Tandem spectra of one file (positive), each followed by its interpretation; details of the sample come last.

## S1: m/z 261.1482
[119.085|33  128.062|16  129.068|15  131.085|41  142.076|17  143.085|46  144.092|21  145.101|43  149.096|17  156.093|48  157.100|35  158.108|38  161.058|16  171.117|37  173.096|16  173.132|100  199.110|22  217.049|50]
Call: Ion formula C16H21O3+; adduct and structure open. Confidence 1.00. Observed at 3.4 min.
Assigned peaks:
119.085 C9H11+
129.068 C10H9+
131.085 C10H11+
143.085 C11H11+
145.101 C11H13+
149.096 C10H13O+
157.100 C12H13+
161.058 C10H9O2+
171.117 C13H15+ (loss of C3H6O3)
173.096 C12H13O+ (loss of C4H8O2)
199.110 C14H15O+ (loss of C2H6O2)

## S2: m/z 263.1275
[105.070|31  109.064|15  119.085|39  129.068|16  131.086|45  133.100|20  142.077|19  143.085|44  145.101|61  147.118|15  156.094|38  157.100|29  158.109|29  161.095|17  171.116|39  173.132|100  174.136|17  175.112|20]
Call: C15H19O4+; most likely C15H18O4 as [M+H]+. No structure assigned. Confidence 0.84. Observed at 3.7 min.
Assigned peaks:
105.070 C8H9+
109.064 C7H9O+
119.085 C9H11+
131.086 C10H11+
133.100 C10H13+
143.085 C11H11+
145.101 C11H13+
157.100 C12H13+
161.095 C11H13O+
171.116 C13H15+ (loss of C2H4O4)
175.112 C12H15O+ (loss of C3H4O3)

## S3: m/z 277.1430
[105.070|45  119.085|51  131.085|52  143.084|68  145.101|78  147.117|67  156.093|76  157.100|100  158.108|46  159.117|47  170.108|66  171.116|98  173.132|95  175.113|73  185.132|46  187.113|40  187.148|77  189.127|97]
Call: Ion formula C16H21O4+; adduct and structure open. Confidence 0.98. Observed at 3.5 min.
Assigned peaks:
105.070 C8H9+
119.085 C9H11+
131.085 C10H11+
143.084 C11H11+
145.101 C11H13+
147.117 C11H15+
157.100 C12H13+
159.117 C12H15+
171.116 C13H15+
185.132 C14H17+ (loss of C2H4O4)
187.113 C13H15O+ (loss of C3H6O3)
187.148 C14H19+ (loss of C2H2O4)
189.127 C13H17O+ (loss of C3H4O3)

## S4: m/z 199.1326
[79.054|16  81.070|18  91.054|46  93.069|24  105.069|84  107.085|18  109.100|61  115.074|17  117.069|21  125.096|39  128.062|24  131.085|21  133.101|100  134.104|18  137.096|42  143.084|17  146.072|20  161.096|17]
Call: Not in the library, but it fragments like Loliolide (CC1(C)CC(O)CC2(C)OC(=O)C=C12) offset by +2.0157 = +H2. Formula C11H18O3, [M+H]+. The scaffold is a hypothesis. Observed at 2.8 min.
Assigned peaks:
79.054 C6H7+
81.070 C6H9+
91.054 C7H7+
93.069 C7H9+
105.069 C8H9+ (loss of C3H10O3)
107.085 C8H11+ (loss of C3H8O3)
109.100 C8H13+ (loss of C3H6O3)
117.069 C9H9+ (loss of C2H10O3)
131.085 C10H11+ (loss of CH8O3)
133.101 C10H13+ (loss of CH6O3)
137.096 C9H13O+ (loss of C2H6O2)

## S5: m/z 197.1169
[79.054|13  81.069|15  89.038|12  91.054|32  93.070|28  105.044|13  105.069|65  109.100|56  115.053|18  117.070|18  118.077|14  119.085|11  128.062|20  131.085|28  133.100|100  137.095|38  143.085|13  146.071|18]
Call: Level 3: C11H16O3 | [M+H]+ | Loliolide or isomer | CC1(C)CC(O)CC2(C)OC(=O)C=C12. Belongs to Benzofurans. Observed at 2.8 min.
Assigned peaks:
79.054 C6H7+
81.069 C6H9+
91.054 C7H7+
93.070 C7H9+
105.069 C8H9+ (loss of C3H8O3)
109.100 C8H13+ (loss of C3H4O3)
115.053 C9H7+ (loss of C2H10O3)
117.070 C9H9+ (loss of C2H8O3)
119.085 C9H11+ (loss of C2H6O3)
131.085 C10H11+ (loss of CH6O3)
133.100 C10H13+ (loss of CH2O2 + H2O)
137.095 C9H13O+ (loss of C2H4O2)
143.085 C11H11+ (loss of 3 H2O)

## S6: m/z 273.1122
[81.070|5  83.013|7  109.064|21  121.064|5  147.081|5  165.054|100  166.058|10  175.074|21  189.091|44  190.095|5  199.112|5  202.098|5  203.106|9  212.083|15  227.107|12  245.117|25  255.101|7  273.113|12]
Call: Ion formula C16H17O4+; adduct and structure open. Confidence 1.00. Observed at 3.2 min.
Assigned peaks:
81.070 C6H9+
83.013 C4H3O2+
109.064 C7H9O+
121.064 C8H9O+
147.081 C10H11O+
165.054 C9H9O3+
175.074 C11H11O2+ (loss of C5H6O2)
189.091 C12H13O2+ (loss of C4H4O2)
199.112 C14H15O+ (loss of C2H2O3)
203.106 C13H15O2+ (loss of C3H2O2)
227.107 C15H15O2+ (loss of CH2O2)
245.117 C15H17O3+ (loss of CO)
255.101 C16H15O3+ (loss of H2O)
273.113 precursor

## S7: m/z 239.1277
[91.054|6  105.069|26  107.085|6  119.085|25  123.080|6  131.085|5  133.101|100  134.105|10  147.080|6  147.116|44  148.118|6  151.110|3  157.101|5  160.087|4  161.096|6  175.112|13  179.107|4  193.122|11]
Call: C13H19O4+; most likely C13H18O4 as [M+H]+. No structure assigned. Confidence 0.95. Observed at 3.1 min.
Assigned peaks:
91.054 C7H7+
105.069 C8H9+
107.085 C8H11+
119.085 C9H11+
131.085 C10H11+
133.101 C10H13+
147.080 C10H11O+ (loss of C3H8O3)
147.116 C11H15+ (loss of C2H4O4)
157.101 C12H13+ (loss of CH6O4)
161.096 C11H13O+ (loss of C2H6O3)
175.112 C12H15O+ (loss of CH2O2 + H2O)
179.107 C11H15O2+ (loss of C2H4O2)
193.122 C12H17O2+ (loss of CH2O2)

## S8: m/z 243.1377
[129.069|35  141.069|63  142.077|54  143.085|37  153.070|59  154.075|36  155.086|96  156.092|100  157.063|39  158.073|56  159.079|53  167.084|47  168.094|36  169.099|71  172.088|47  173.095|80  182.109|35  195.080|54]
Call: Best ion formula, uncertain: C16H19O2+. Confidence 0.78. Observed at 3.1 min.
Assigned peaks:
129.069 C10H9+
141.069 C11H9+
143.085 C11H11+
153.070 C12H9+ (loss of C4H10O2)
155.086 C12H11+ (loss of C4H8O2)
157.063 C11H9O+ (loss of C5H10O)
159.079 C11H11O+ (loss of C5H8O)
167.084 C13H11+ (loss of C3H8O2)
173.095 C12H13O+ (loss of C4H6O)
195.080 C14H11O+ (loss of C2H8O)

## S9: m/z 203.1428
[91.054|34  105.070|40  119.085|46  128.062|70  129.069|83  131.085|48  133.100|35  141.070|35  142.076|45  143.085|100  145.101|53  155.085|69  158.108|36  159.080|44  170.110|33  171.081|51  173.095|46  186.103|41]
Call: Ion formula C14H19O+; adduct and structure open. Confidence 0.99. Observed at 3.5 min.
Assigned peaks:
91.054 C7H7+
105.070 C8H9+ (loss of C6H10O)
119.085 C9H11+ (loss of C5H8O)
129.069 C10H9+ (loss of C4H10O)
131.085 C10H11+ (loss of C4H8O)
133.100 C10H13+ (loss of C4H6O)
141.070 C11H9+ (loss of C3H10O)
143.085 C11H11+ (loss of C3H8O)
145.101 C11H13+ (loss of C3H6O)
155.085 C12H11+ (loss of C2H8O)
159.080 C11H11O+ (loss of C3H8)
173.095 C12H13O+ (loss of C2H6)

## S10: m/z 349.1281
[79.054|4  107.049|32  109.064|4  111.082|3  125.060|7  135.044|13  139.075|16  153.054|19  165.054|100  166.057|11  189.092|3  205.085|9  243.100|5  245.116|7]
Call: C18H21O7+; most likely C18H20O7 as [M+H]+. No structure assigned. Confidence 0.95. Observed at 2.8 min.
Assigned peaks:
79.054 C6H7+
107.049 C7H7O+
125.060 C7H9O2+
135.044 C8H7O2+
139.075 C8H11O2+
153.054 C8H9O3+
165.054 C9H9O3+
205.085 C12H13O3+
243.100 C15H15O3+
245.116 C15H17O3+
Candidates, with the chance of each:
COC1(C)C(O)C(=O)C(C)=C2Oc3c(C)c(O)cc(C)c3C(=O)OC21 as [M+H]+: 0.06
Roseopurpurin A, COC1(C)C(O)C(O)=C(C)C(=O)C1Oc1c(C)c(O)cc(C)c1C(=O)O as [M+H-H2O]+: 0.05
Roseopurpurin C, COC1(C)C(O)C(=O)C(C)=C2OC(=O)c3c(C)cc(O)c(C)c3OC21 as [M+H]+: 0.05
something else: 0.84

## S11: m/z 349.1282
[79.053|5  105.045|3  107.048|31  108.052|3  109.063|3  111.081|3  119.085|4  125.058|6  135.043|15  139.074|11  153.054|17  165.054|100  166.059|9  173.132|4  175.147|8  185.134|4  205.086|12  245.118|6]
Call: C18H21O7+; most likely C18H20O7 as [M+H]+. No structure assigned. Confidence 0.93. Observed at 3.8 min.
Assigned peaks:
79.053 C6H7+
107.048 C7H7O+
119.085 C9H11+
125.058 C7H9O2+
135.043 C8H7O2+
139.074 C8H11O2+
153.054 C8H9O3+
165.054 C9H9O3+
185.134 C14H17+
205.086 C12H13O3+
245.118 C15H17O3+
Candidates, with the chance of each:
COC1(C)C(O)C(=O)C(C)=C2Oc3c(C)c(O)cc(C)c3C(=O)OC21 as [M+H]+: 0.06
Roseopurpurin A, COC1(C)C(O)C(O)=C(C)C(=O)C1Oc1c(C)c(O)cc(C)c1C(=O)O as [M+H-H2O]+: 0.05
Roseopurpurin C, COC1(C)C(O)C(=O)C(C)=C2OC(=O)c3c(C)cc(O)c(C)c3OC21 as [M+H]+: 0.05
something else: 0.84

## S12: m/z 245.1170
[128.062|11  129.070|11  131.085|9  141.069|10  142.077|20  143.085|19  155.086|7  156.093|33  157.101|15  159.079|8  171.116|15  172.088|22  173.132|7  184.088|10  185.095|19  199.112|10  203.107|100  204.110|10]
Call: Ion formula C15H17O3+; adduct and structure open. Confidence 1.00. Observed at 3.6 min.
Assigned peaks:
129.070 C10H9+
131.085 C10H11+
141.069 C11H9+
143.085 C11H11+
155.086 C12H11+ (loss of C3H6O3)
157.101 C12H13+ (loss of C3H4O3)
159.079 C11H11O+ (loss of C4H6O2)
171.116 C13H15+ (loss of C2H2O3)
185.095 C13H13O+ (loss of C2H4O2)
199.112 C14H15O+ (loss of CH2O2)
203.107 C13H15O2+ (loss of C2H2O)

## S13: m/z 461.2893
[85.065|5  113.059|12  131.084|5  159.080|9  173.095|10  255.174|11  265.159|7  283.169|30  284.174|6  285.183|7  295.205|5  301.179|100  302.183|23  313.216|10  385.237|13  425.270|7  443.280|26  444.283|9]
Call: Level 3: related to the [M+H-H2O]+ ion of Cyasterone, CC1OC(=O)C(C)C1CC(O)C(C)(O)C1CCC2(O)C3=CC(=O)C4CC(O)C(O)CC4(C)C3CCC12C, with -C2H2O (-42.0106 Da). Ion formula C27H41O6+. The formula is firmer than the structure. Observed at 3.7 min.
Assigned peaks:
173.095 C12H13O+
255.174 C18H23O+
283.169 C19H23O2+
301.179 C19H25O3+
425.270 C27H37O4+ (loss of 2 H2O)
443.280 C27H39O5+ (loss of H2O)

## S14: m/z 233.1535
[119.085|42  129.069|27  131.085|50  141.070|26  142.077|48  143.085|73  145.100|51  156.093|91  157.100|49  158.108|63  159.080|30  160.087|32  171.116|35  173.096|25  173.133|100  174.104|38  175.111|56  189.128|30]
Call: Ion formula C15H21O2+; adduct and structure open. Confidence 1.00. Observed at 3.4 min.
Assigned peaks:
119.085 C9H11+
129.069 C10H9+
131.085 C10H11+
143.085 C11H11+ (loss of C4H10O2)
145.100 C11H13+ (loss of C4H8O2)
157.100 C12H13+ (loss of C3H8O2)
159.080 C11H11O+ (loss of C4H10O)
171.116 C13H15+ (loss of C2H6O2)
173.096 C12H13O+ (loss of C3H8O)
175.111 C12H15O+ (loss of C3H6O)
189.128 C13H17O+ (loss of C2H4O)

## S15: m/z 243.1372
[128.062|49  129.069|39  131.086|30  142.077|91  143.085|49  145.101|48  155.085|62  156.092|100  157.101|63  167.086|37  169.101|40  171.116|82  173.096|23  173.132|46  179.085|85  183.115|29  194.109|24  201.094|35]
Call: Best ion formula, uncertain: C16H19O2+. Confidence 0.78. Observed at 3.8 min.
Assigned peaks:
129.069 C10H9+
131.086 C10H11+
143.085 C11H11+
145.101 C11H13+ (loss of C5H6O2)
155.085 C12H11+ (loss of C4H8O2)
157.101 C12H13+ (loss of C4H6O2)
167.086 C13H11+ (loss of C3H8O2)
169.101 C13H13+ (loss of C3H6O2)
171.116 C13H15+ (loss of C3H4O2)
173.096 C12H13O+ (loss of C4H6O)
179.085 C14H11+ (loss of C2H8O2)
183.115 C14H15+ (loss of C2H4O2)

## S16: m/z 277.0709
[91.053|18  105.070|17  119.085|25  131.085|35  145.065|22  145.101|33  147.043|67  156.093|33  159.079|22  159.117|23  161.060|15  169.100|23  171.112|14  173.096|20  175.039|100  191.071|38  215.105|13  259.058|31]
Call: C14H13O6+; most likely C14H12O6 as [M+H]+. No structure assigned. Confidence 0.91. Observed at 2.9 min.
Assigned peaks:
91.053 C7H7+
105.070 C8H9+
131.085 C10H11+
145.065 C10H9O+
145.101 C11H13+
147.043 C9H7O2+
159.079 C11H11O+
161.060 C10H9O2+
175.039 C10H7O3+
191.071 C11H11O3+ (loss of C3H2O3)
259.058 C14H11O5+ (loss of H2O)

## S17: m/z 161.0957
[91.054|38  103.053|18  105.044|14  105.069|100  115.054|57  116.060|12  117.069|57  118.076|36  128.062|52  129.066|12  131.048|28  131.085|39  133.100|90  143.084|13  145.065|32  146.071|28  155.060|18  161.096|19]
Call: Ion formula C11H13O+; adduct and structure open. Possibly formed in the source. Confidence 0.99. Observed at 2.8 min.
Assigned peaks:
91.054 C7H7+ (loss of C4H6O)
103.053 C8H7+ (loss of C3H6O)
105.069 C8H9+ (loss of C3H4O)
115.054 C9H7+ (loss of C2H6O)
117.069 C9H9+ (loss of C2H4O)
131.048 C9H7O+ (loss of C2H6)
131.085 C10H11+ (loss of CH2O)
133.100 C10H13+ (loss of CO)
143.084 C11H11+ (loss of H2O)
145.065 C10H9O+ (loss of CH4)
161.096 precursor

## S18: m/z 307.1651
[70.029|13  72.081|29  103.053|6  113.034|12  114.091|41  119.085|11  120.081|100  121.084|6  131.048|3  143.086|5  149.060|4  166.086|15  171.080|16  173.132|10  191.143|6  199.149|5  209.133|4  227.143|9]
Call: C16H23N2O4+; most likely C16H22N2O4 as [M+H]+. No structure assigned. Class: Carboxylic acids and derivatives. Confidence 0.99. Observed at 3.3 min.
Assigned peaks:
70.029 C3H4NO+
72.081 C4H10N+
103.053 C8H7+
113.034 C4H5N2O2+
114.091 C6H12NO+
119.085 C9H11+
120.081 C8H10N+
143.086 C11H11+
149.060 C9H9O2+
166.086 C9H12NO2+
171.080 C12H11O+
191.143 C13H19O+
199.149 C15H19+
Candidates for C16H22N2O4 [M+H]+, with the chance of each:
Acetyl-valyl-phenylalanine, CC(=O)NC(C(=O)NC(Cc1ccccc1)C(=O)O)C(C)C: 0.44
acetyl-phenylalanylvaline, CC(=O)NC(Cc1ccccc1)C(=O)NC(C(=O)O)C(C)C: 0.04
2-[[(2S)-2-acetamidopentanoyl]amino]-3-phenylpropanoic acid, CCCC(NC(C)=O)C(=O)NC(Cc1ccccc1)C(=O)O (in silico): 0.03
something else: 0.49

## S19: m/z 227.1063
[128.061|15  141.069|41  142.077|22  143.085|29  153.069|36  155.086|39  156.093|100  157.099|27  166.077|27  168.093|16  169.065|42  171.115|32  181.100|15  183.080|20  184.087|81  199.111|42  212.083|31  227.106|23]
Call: Ion formula C15H15O2+; adduct and structure open. Confidence 1.00. Observed at 3.4 min.
Assigned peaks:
141.069 C11H9+ (loss of C4H6O2)
143.085 C11H11+ (loss of C4H4O2)
153.069 C12H9+ (loss of C3H6O2)
155.086 C12H11+ (loss of C3H4O2)
169.065 C12H9O+ (loss of C3H6O)
181.100 C14H13+ (loss of CH2O2)
183.080 C13H11O+ (loss of C2H4O)
199.111 C14H15O+ (loss of CO)
227.106 precursor

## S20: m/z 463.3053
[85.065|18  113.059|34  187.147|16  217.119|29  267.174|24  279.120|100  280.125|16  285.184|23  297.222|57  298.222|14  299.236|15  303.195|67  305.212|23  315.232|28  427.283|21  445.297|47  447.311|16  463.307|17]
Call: Ion formula C27H43O6+; adduct and structure open. Confidence 1.00. Observed at 3.2 min.
Assigned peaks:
85.065 C5H9O+
113.059 C6H9O2+
187.147 C14H19+
279.120 C15H19O5+
285.184 C19H25O2+
297.222 C21H29O+
299.236 C21H31O+
303.195 C19H27O3+
305.212 C19H29O3+
315.232 C21H31O2+
427.283 C27H39O4+ (loss of 2 H2O)
445.297 C27H41O5+ (loss of H2O)
463.307 precursor

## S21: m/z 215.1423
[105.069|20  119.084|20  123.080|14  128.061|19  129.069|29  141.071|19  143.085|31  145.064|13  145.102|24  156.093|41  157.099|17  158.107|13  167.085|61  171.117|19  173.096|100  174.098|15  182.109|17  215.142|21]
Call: Ion formula C15H19O+; adduct and structure open. Confidence 0.95. Observed at 3.7 min.
Assigned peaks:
105.069 C8H9+
119.084 C9H11+ (loss of C6H8O)
129.069 C10H9+ (loss of C5H10O)
141.071 C11H9+ (loss of C4H10O)
143.085 C11H11+ (loss of C4H8O)
145.064 C10H9O+ (loss of C5H10)
145.102 C11H13+ (loss of C4H6O)
167.085 C13H11+ (loss of C2H8O)
171.117 C13H15+ (loss of C2H4O)
173.096 C12H13O+ (loss of C3H6)
215.142 precursor

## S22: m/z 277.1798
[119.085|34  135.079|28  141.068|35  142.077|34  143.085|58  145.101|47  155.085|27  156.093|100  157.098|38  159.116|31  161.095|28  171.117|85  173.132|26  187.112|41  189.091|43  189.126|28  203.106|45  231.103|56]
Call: Ion formula C17H25O3+; adduct and structure open. Confidence 1.00. Observed at 3.5 min.
Assigned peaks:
119.085 C9H11+
135.079 C9H11O+
141.068 C11H9+
143.085 C11H11+
145.101 C11H13+
159.116 C12H15+
161.095 C11H13O+
171.117 C13H15+
187.112 C13H15O+ (loss of C4H10O2)
189.091 C12H13O2+ (loss of C5H12O)
189.126 C13H17O+ (loss of C4H8O2)
203.106 C13H15O2+ (loss of C4H10O)

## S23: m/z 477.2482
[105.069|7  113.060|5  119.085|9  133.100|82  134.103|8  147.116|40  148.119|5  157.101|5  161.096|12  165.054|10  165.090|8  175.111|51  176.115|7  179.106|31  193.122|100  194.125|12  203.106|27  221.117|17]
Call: Ion formula C26H37O8+; adduct and structure open. Confidence 0.94. Observed at 3.2 min.
Assigned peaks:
105.069 C8H9+
113.060 C6H9O2+
119.085 C9H11+
133.100 C10H13+
147.116 C11H15+
157.101 C12H13+
161.096 C11H13O+
165.054 C9H9O3+
165.090 C10H13O2+
175.111 C12H15O+
179.106 C11H15O2+
193.122 C12H17O2+
203.106 C13H15O2+
221.117 C13H17O3+

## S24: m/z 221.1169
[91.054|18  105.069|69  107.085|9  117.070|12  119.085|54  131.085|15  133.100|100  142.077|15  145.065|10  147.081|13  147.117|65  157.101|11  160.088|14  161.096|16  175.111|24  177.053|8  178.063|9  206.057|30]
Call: Ion formula C13H17O3+; adduct and structure open. Confidence 1.00. May be an in-source fragment of S23. Observed at 3.1 min.
Assigned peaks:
91.054 C7H7+
105.069 C8H9+
107.085 C8H11+
117.070 C9H9+
119.085 C9H11+
131.085 C10H11+ (loss of C3H6O3)
133.100 C10H13+ (loss of C3H4O3)
145.065 C10H9O+ (loss of C3H8O2)
147.081 C10H11O+ (loss of C3H6O2)
147.117 C11H15+ (loss of C2H2O3)
157.101 C12H13+ (loss of CH2O2 + H2O)
161.096 C11H13O+ (loss of C2H4O2)
175.111 C12H15O+ (loss of CH2O2)
177.053 C10H9O3+ (loss of C3H8)

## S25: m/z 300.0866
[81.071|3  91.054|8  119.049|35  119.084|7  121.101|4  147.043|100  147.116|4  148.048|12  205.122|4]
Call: Ion formula C16H14NO5+; adduct and structure open. Class: Cinnamic acids and derivatives. Confidence 1.00. Observed at 3.3 min.
Assigned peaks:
91.054 C7H7+
119.049 C8H7O+
147.043 C9H7O2+

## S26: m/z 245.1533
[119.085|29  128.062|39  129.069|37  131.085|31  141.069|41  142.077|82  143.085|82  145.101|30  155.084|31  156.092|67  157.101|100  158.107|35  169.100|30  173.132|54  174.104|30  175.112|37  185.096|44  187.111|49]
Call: Ion formula C16H21O2+; adduct and structure open. Confidence 1.00. Observed at 3.0 min.
Assigned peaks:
119.085 C9H11+
129.069 C10H9+
131.085 C10H11+
141.069 C11H9+
143.085 C11H11+
145.101 C11H13+
155.084 C12H11+ (loss of C4H10O2)
157.101 C12H13+ (loss of C4H8O2)
169.100 C13H13+ (loss of C3H8O2)
175.112 C12H15O+ (loss of C4H6O)
185.096 C13H13O+ (loss of C3H8O)
187.111 C13H15O+ (loss of C3H6O)

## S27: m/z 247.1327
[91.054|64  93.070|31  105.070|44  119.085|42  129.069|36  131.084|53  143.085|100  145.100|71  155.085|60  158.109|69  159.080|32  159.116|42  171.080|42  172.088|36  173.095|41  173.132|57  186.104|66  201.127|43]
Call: Ion formula C15H19O3+; adduct and structure open. Confidence 1.00. Observed at 3.5 min.
Assigned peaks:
91.054 C7H7+
93.070 C7H9+
105.070 C8H9+
119.085 C9H11+
129.069 C10H9+
131.084 C10H11+
143.085 C11H11+
145.100 C11H13+
155.085 C12H11+ (loss of C3H8O3)
159.080 C11H11O+ (loss of C4H8O2)
159.116 C12H15+ (loss of C3H4O3)
171.080 C12H11O+ (loss of C3H8O2)
173.095 C12H13O+ (loss of C3H6O2)
201.127 C14H17O+ (loss of CH2O2)

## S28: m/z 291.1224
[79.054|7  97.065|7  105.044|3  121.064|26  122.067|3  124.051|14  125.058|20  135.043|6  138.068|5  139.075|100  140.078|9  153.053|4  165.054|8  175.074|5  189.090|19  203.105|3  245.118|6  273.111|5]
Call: C16H19O5+; most likely C16H18O5 as [M+H]+. No structure assigned. Confidence 0.94. Observed at 3.2 min.
Assigned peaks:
79.054 C6H7+
97.065 C6H9O+
121.064 C8H9O+
125.058 C7H9O2+
135.043 C8H7O2+
139.075 C8H11O2+
165.054 C9H9O3+
175.074 C11H11O2+
189.090 C12H13O2+
245.118 C15H17O3+ (loss of CH2O2)
273.111 C16H17O4+ (loss of H2O)

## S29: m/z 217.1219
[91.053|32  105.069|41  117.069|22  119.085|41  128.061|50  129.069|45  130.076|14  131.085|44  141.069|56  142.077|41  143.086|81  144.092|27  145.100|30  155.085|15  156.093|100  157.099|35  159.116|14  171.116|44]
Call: Ion formula C14H17O2+; adduct and structure open. Confidence 1.00. Observed at 3.4 min.
Assigned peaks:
91.053 C7H7+
105.069 C8H9+
117.069 C9H9+
119.085 C9H11+ (loss of C5H6O2)
129.069 C10H9+ (loss of C4H8O2)
131.085 C10H11+ (loss of C4H6O2)
141.069 C11H9+ (loss of C3H8O2)
143.086 C11H11+ (loss of C3H6O2)
145.100 C11H13+ (loss of C3H4O2)
155.085 C12H11+ (loss of C2H6O2)
159.116 C12H15+ (loss of C2H2O2)
171.116 C13H15+ (loss of CH2O2)

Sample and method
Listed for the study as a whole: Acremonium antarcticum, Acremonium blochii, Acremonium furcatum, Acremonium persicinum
Acquired on: impact HD
Preparation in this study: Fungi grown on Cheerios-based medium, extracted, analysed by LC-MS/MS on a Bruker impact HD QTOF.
Medium: Cheerios-based medium
Method: LC-MS/MS, Bruker impact HD
Title: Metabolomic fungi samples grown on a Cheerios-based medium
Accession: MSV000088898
